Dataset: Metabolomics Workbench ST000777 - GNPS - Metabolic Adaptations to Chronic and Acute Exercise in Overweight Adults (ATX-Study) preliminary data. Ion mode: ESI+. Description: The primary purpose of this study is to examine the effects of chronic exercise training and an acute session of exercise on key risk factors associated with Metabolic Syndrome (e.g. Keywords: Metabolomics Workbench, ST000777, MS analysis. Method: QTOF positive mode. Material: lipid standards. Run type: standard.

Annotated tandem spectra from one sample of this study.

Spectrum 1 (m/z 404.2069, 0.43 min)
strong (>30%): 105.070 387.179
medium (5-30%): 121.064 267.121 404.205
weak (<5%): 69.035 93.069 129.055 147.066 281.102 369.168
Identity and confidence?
Likely formula C22H26O6 ([M+NH4]+, ion C22H30NO6+). Estimated probability 0.99.
Assigned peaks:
404.205 = C22H30NO6+ precursor
387.179 = C22H27O6+ loss of NH3
267.121 = C14H19O5+
147.066 = C6H11O4+
129.055 = C6H9O3+
121.064 = C8H9O+
105.070 = C8H9+
93.069 = C7H9+
Ranked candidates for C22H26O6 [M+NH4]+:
Cc1ccc(C2OC3COC(c4ccc(C)cc4)OC3C(C(O)CO)O2)cc1 (47%)
Cc1cccc(C2OC3COC(c4cccc(C)c4)OC3C(C(O)CO)O2)c1 (6%)
Cc1ccccc1C1OC2COC(c3ccccc3C)OC2C(C(O)CO)O1 (5%)
Cc1ccc(C2OCC(C3OC(c4ccc(C)cc4)OC3C(O)CO)O2)cc1 (4%)
something else (38%)

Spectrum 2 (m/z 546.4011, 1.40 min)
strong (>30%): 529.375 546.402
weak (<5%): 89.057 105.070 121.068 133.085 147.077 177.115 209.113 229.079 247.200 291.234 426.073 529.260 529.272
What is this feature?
Likely formula C29H52O8 ([M+NH4]+, ion C29H56NO8+). Estimated probability 0.93.
Assigned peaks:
546.402 = C29H56NO8+ precursor
529.375 = C29H53O8+ loss of NH3
291.234 = C19H31O2+
Ranked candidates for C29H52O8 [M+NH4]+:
CCCCCCCCCc1ccc(OCCOCCOCCOCCOCCOCCOCCO)cc1 (49%)
CCCCCCC(C)(C)c1ccc(OCCOCCOCCOCCOCCOCCOCCO)cc1 (9%)
CCCCCCCCCc1ccccc1OCCOCCOCCOCCOCCOCCOCCO (8%)
something else (34%)

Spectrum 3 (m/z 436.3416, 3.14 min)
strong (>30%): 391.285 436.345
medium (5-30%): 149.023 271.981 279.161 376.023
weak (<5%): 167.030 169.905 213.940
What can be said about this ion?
Likely formula C26H42O4 ([M+NH4]+, ion C26H46NO4+). Likely class: Benzene and substituted derivatives. Estimated probability 0.91.
Assigned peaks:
436.345 = C26H46NO4+ precursor
391.285 = C24H39O4+ loss of C2H7N
279.161 = C16H23O4+
149.023 = C8H5O3+

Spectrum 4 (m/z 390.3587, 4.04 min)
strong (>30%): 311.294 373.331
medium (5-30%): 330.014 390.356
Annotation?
Likely formula C22H44O4 ([M+NH4]+, ion C22H48NO4+). Likely class: Fatty Acyls. Estimated probability 0.99.
Assigned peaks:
390.356 = C22H48NO4+ precursor
373.331 = C22H45O4+ loss of NH3
311.294 = C20H39O2+ loss of C2H9NO2
Ranked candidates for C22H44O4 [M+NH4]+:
2-(2-hydroxyethoxy)ethyl octadecanoate, CCCCCCCCCCCCCCCCCC(=O)OCCOCCO (49%)
2-(2-hydroxyethoxy)ethyl 16-methylheptadecanoate, CC(C)CCCCCCCCCCCCCCC(=O)OCCOCCO (4%)
something else (47%)

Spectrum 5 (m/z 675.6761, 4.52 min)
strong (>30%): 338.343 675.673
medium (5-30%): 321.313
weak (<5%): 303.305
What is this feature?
Ion formula C44H87N2O2+; adduct and structure open. Likely class: Fatty Acyls. Estimated probability 0.98.
Assigned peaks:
675.673 = C44H87N2O2+ precursor
338.343 = C22H44NO+
321.313 = C22H41O+
303.305 = C22H39+

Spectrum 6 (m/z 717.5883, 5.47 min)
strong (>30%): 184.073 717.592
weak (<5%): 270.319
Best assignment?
Level 3: SM 35:1;O2 | C40H81N2O6P | [M+H]+.
Assigned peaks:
717.592 = C40H82N2O6P+ precursor
184.073 = C5H15NO4P+

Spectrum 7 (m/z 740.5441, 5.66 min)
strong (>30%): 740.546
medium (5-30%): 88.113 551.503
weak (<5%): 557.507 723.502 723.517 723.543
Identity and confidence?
Best ion formula, uncertain: C38H79NO10P+. Estimated probability 0.55.
Assigned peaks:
740.546 = C38H79NO10P+ precursor
557.507 = C34H70O3P+
551.503 = C35H67O4+

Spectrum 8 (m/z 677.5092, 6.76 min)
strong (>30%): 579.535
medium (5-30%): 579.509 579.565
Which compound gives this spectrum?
Ion formula C37H74O8P+; adduct and structure open. Estimated probability 0.92.
Assigned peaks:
579.535 = C37H71O4+ loss of H3PO4
579.509 = C33H72O5P+ loss of C4H2O3

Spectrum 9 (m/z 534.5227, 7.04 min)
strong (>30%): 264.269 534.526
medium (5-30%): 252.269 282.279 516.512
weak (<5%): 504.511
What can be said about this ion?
Ion formula C35H68NO2+; adduct and structure open. Likely class: Sphingolipids. Estimated probability 1.00.
Assigned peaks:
534.526 = C35H68NO2+ precursor
516.512 = C35H66NO+ loss of H2O
282.279 = C18H36NO+
264.269 = C18H34N+
252.269 = C17H34N+

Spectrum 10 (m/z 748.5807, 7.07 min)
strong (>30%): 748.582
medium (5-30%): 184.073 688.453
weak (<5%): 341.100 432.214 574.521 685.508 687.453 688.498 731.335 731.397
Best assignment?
[M+H]+ of PC 33:0, C41H82NO8P (rule-based lipid annotation).
Assigned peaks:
748.582 = C41H83NO8P+ precursor
184.073 = C5H15NO4P+

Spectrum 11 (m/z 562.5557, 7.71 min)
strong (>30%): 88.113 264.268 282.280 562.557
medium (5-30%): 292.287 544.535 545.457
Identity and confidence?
Fragments are those of a ceramide. Mass fits Cer 18:1;O2/19:0, C37H73NO3, as [M+H-H2O]+.
Assigned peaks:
562.557 = C37H72NO2+ precursor
282.280 = C18H36NO+
264.268 = C18H34N+
88.113 = C5H14N+

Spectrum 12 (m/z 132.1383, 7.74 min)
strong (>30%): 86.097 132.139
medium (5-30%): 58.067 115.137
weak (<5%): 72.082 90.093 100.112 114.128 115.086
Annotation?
Likely formula C7H17NO ([M+H]+, ion C7H18NO+). Likely class: Organonitrogen compounds. Estimated probability 0.92.
Assigned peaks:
132.139 = C7H18NO+ precursor
114.128 = C7H16N+ loss of H2O
100.112 = C6H14N+ loss of CH4O
86.097 = C5H12N+ loss of C2H6O
72.082 = C4H10N+ loss of C3H8O

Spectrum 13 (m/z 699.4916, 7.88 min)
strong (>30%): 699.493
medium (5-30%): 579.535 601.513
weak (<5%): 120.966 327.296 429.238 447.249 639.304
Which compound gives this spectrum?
Likely formula C37H73O8P ([M+Na]+, ion C37H73NaO8P+). Likely class: Glycerophospholipids. Estimated probability 0.99.
Assigned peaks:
699.493 = C37H73NaO8P+ precursor
601.513 = C37H70NaO4+ loss of H3PO4
579.535 = C35H72NaO4+

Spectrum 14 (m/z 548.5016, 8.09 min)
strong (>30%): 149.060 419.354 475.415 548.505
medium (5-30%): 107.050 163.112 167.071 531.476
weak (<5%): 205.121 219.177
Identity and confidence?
Ion formula C35H66NO3+; adduct and structure open. Likely class: Fatty Acyls. Estimated probability 1.00.
Assigned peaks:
548.505 = C35H66NO3+ precursor
531.476 = C35H63O3+ loss of NH3
475.415 = C31H55O3+ loss of C4H11N
419.354 = C27H47O3+
167.071 = C9H11O3+
163.112 = C11H15O+
149.060 = C9H9O2+
107.050 = C7H7O+

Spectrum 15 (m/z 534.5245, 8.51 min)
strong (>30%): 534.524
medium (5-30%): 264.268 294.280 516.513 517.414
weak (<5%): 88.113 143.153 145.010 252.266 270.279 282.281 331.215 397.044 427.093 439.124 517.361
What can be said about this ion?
Head-group and chain ions give ceramide: Cer 18:1;O2/17:0, C35H69NO3, [M+H-H2O]+.
Assigned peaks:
534.524 = C35H68NO2+ precursor
516.513 = C35H66NO+ loss of H2O
294.280 = C19H36NO+
282.281 = C18H36NO+
264.268 = C18H34N+
88.113 = C5H14N+

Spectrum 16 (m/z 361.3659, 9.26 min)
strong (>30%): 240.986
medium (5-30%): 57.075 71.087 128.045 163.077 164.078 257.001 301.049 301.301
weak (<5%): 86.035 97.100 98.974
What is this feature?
Not annotated.

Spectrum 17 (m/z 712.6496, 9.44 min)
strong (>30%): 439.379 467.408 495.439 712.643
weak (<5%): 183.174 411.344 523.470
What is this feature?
Best ion formula, uncertain: C43H86NO6+.
Assigned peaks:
712.643 = C43H86NO6+ precursor
523.470 = C33H63O4+
495.439 = C31H59O4+
467.408 = C29H55O4+
439.379 = C27H51O4+

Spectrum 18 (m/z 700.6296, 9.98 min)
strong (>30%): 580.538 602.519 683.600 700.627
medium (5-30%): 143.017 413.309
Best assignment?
No annotation.

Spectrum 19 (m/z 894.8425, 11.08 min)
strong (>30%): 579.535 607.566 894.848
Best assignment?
Likely formula C56H108O6 ([M+NH4]+, ion C56H112NO6+). Likely class: Glycerolipids. Estimated probability 0.99.
Assigned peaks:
894.848 = C56H112NO6+ precursor
607.566 = C39H75O4+
579.535 = C37H71O4+
